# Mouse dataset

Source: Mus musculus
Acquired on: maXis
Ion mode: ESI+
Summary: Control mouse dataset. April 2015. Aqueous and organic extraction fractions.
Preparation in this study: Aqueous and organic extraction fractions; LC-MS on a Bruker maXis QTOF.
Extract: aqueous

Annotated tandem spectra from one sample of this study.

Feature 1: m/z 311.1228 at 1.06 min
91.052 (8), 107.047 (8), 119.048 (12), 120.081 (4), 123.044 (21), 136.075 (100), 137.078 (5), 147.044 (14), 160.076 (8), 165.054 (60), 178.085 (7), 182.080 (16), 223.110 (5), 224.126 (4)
Formula C14H18N2O6, ion [M+H]+. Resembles Glutamyltyrosine (c1cc(O)ccc1CC(N=C(O)CCC(N)C(=O)O)C(=O)O) but not peak for peak; possibly an isomer.
Fragment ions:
182.080 C9H12NO3+ (C5H7NO3 lost)
165.054 C9H9O3+ (C5H10N2O3 lost)
147.044 C9H7O2+ (C5H12N2O4 lost)
136.075 C8H10NO+ (C6H9NO5 lost)
123.044 C7H7O2+ (C7H12N2O4 lost)
119.048 C8H7O+ (C6H12N2O5 lost)

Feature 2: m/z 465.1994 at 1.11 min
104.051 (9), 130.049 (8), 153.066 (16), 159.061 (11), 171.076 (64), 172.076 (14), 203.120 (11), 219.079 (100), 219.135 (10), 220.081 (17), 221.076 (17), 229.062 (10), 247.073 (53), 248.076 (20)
C18H33N4O8S+; most likely C18H32N4O8S as [M+H]+. No structure assigned.
Structure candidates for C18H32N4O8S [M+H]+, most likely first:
0.11 CSCCC(NC(=O)C(N)CC(=O)O)C(=O)NC(C(=O)NC(C(=O)O)C(C)O)C(C)C (in silico)
0.03 CSCCC(NC(=O)C(N)CC(=O)O)C(=O)NC(C(=O)NC(C(=O)O)C(C)C)C(C)O (in silico)
0.86 none of these
Fragment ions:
203.120 C9H19N2OS+
172.076 C11H10NO+
171.076 C7H11N2O3+
153.066 C7H9N2O2+
130.049 C5H8NO3+

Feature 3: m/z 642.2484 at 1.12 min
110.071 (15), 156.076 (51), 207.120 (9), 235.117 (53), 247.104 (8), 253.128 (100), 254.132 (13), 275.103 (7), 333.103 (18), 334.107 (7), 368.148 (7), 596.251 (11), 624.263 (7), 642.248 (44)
C29H36N7O10+; most likely C29H35N7O10 as [M+H]+. No structure assigned. Class: Polypeptides.
Structure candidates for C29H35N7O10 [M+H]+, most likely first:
0.22 O=C(O)CC(NC(=O)C(Cc1ccc(O)cc1)NC(=O)C1CCC(=O)N1)C(=O)N1CCCC1C(=O)NC(Cc1cnc[nH]1)C(=O)O (in silico)
0.78 none of these
Fragment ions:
642.248 C29H36N7O10+ (precursor)
156.076 C6H10N3O2+
110.071 C5H8N3+

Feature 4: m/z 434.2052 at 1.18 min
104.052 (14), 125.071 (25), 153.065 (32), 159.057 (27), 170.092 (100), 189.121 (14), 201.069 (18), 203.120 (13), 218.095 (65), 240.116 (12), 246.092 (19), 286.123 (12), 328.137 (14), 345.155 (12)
C17H32N5O6S+; most likely C17H31N5O6S as [M+H]+. No structure assigned.
Structure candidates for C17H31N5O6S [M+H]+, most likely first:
0.18 CSCCC(NC(=O)C(N)CC(N)=O)C(=O)NC(C(=O)NC(C)C(=O)O)C(C)C (in silico)
0.82 none of these
Fragment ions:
240.116 C11H18N3OS+ (C6H14N2O5 lost)
203.120 C9H19N2OS+
170.092 C7H12N3O2+
159.057 C6H11N2OS+
153.065 C7H9N2O2+
125.071 C6H9N2O+
104.052 C4H10NS+

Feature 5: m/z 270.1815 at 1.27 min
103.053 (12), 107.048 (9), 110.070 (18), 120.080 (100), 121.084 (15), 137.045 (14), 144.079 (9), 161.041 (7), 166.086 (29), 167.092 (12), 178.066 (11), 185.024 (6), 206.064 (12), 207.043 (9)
Not annotated.

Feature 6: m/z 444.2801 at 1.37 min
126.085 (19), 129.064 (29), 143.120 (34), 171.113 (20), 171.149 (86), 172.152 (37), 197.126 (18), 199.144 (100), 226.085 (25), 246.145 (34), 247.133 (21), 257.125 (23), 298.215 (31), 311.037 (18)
Unassigned.

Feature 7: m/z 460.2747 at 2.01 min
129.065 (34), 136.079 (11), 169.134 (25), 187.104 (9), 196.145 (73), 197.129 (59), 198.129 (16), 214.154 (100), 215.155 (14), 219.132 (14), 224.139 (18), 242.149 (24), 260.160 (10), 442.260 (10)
C20H38N5O7+; most likely C20H37N5O7 as [M+H]+. No structure assigned.
Fragment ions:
260.160 C11H22N3O4+
242.149 C11H20N3O3+
224.139 C11H18N3O2+
214.154 C10H20N3O2+
197.129 C10H17N2O2+
196.145 C10H18N3O+
169.134 C9H17N2O+
129.065 C5H9N2O2+

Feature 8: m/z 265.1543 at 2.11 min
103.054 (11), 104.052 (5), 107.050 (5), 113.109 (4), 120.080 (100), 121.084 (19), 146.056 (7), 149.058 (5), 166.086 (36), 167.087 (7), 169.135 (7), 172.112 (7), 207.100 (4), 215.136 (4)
C14H21N2O3+; most likely C14H20N2O3 as [M+H]+. No structure assigned. Class: Carboxylic acids and derivatives.
Structure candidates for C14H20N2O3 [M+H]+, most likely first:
0.06 Valylphenylalanine, CC(C)C(N)C(=O)NC(Cc1ccccc1)C(=O)O
0.06 2-(5-aminopentanoylamino)-3-phenylpropanoic acid, NCCCCC(=O)NC(Cc1ccccc1)C(=O)O
0.88 none of these
Fragment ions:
207.100 C12H15O3+ (C2H6N2 lost)
172.112 C12H14N+ (C2H7NO3 lost)
167.087 C13H11+ (CH10N2O3 lost)
166.086 C9H12NO2+ (C5H9NO lost)
120.080 C8H10N+ (C6H11NO3 lost)
107.050 C7H7O+ (C7H14N2O2 lost)
103.054 C8H7+ (C6H14N2O3 lost)

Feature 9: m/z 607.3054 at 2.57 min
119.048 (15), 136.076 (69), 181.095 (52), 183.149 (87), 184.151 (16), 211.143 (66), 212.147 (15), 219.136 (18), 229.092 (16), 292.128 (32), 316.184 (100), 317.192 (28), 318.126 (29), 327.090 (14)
C28H43N6O9+; most likely C28H42N6O9 as [M+H]+. No structure assigned. Class: Polypeptides.
Structure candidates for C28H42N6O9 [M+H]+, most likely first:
0.08 CC(C)CC(NC(=O)C1CCCN1C(=O)C(CCC(N)=O)NC(=O)C(N)Cc1ccc(O)cc1)C(=O)NC(CO)C(=O)O (in silico)
0.05 CCC(C)C(NC(=O)C1CCCN1C(=O)C(CCC(N)=O)NC(=O)C(N)Cc1ccc(O)cc1)C(=O)NC(CO)C(=O)O (in silico)
0.87 none of these
Fragment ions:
292.128 C14H18N3O4+
211.143 C11H19N2O2+
183.149 C10H19N2O+
136.076 C8H10NO+

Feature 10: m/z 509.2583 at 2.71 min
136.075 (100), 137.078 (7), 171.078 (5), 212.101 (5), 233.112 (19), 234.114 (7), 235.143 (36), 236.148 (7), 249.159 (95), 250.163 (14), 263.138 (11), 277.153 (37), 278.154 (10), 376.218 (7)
C24H37N4O8+; most likely C24H36N4O8 as [M+H]+. No structure assigned. Class: Polypeptides.
Fragment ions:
277.153 C15H21N2O3+
263.138 C14H19N2O3+
249.159 C14H21N2O2+
235.143 C13H19N2O2+
233.112 C9H17N2O5+
212.101 C9H14N3O3+
136.075 C8H10NO+

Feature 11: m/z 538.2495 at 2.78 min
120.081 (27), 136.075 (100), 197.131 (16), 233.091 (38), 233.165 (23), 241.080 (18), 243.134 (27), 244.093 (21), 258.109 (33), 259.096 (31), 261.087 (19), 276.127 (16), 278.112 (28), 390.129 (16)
C24H36N5O9+; most likely C24H35N5O9 as [M+H]+. No structure assigned. Class: Polypeptides.
Fragment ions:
278.112 C13H16N3O4+
276.127 C9H18N5O5+
261.087 C13H13N2O4+
244.093 C9H14N3O5+
243.134 C11H19N2O4+
241.080 C10H13N2O5+
233.165 C14H21N2O+
233.091 C12H13N2O3+
197.131 C15H17+
136.075 C8H10NO+
120.081 C8H10N+

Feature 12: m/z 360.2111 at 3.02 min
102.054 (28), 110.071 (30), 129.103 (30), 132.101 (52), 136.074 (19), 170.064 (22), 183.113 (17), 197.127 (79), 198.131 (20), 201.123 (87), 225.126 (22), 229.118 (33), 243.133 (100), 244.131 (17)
C16H30N3O6+; most likely C16H29N3O6 as [M+H]+. No structure assigned.
Structure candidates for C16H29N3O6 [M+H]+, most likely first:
0.06 Val-Glu-Leu, CC(C)CC(NC(=O)C(CCC(=O)O)NC(=O)C(N)C(C)C)C(=O)O
0.06 Val-Glu-Ile, CCC(C)C(NC(=O)C(CCC(=O)O)NC(=O)C(N)C(C)C)C(=O)O
0.05 Glu-Val-Leu, CC(C)CC(NC(=O)C(NC(=O)C(N)CCC(=O)O)C(C)C)C(=O)O
0.04 Glu-Val-Ile, CCC(C)C(NC(=O)C(NC(=O)C(N)CCC(=O)O)C(C)C)C(=O)O
0.79 none of these
Fragment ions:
244.131 C15H18NO2+ (CH12N2O4 lost)
243.133 C11H19N2O4+ (C5H11NO2 lost)
229.118 C10H17N2O4+ (C6H13NO2 lost)
201.123 C9H17N2O3+ (C7H13NO3 lost)
197.127 C10H17N2O2+ (C6H13NO4 lost)
183.113 C9H15N2O2+ (C7H15NO4 lost)
170.064 C4H12NO6+ (C12H18N2 lost)
136.074 C8H10NO+
132.101 C6H14NO2+
129.103 C6H13N2O+
110.071 C5H8N3+
102.054 C4H8NO2+
